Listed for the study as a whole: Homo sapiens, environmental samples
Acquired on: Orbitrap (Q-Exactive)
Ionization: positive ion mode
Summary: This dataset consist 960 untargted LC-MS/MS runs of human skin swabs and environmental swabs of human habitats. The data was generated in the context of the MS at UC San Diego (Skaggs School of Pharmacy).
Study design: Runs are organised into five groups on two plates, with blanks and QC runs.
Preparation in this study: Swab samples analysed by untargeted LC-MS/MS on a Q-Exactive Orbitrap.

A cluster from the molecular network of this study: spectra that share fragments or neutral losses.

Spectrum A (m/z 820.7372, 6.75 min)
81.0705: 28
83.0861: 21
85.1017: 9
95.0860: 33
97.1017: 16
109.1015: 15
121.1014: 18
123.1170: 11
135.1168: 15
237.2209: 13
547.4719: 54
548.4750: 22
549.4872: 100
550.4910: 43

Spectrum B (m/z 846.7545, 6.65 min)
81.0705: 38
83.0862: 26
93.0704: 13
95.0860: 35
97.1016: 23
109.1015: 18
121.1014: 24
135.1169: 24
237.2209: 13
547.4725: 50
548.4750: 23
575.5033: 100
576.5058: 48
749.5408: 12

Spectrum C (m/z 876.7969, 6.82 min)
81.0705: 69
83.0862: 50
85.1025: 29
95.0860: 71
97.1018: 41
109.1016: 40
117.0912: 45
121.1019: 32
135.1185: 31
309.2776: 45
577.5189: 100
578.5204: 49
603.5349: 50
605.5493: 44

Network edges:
B = A +C2H2 (26.0173)
C = B +C2H6 (30.0424)

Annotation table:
B: Fragment formulas: 575.5033 C37H67O4+, 547.4725 C35H63O4+, 81.0705 C6H9+. triacylglycerol; TG 50:3; C53H96O6; [M+NH4]+. Only the total of carbons and double bonds is known.
A: Level 3: TG 48:2 | C51H94O6 | [M+NH4]+. Only the total of carbons and double bonds is known.
C: Main product ions: 577.5189 C37H69O4+, 95.0860 C7H11+, 81.0705 C6H9+. Level 3: TG 52:2 | C55H102O6 | [M+NH4]+.
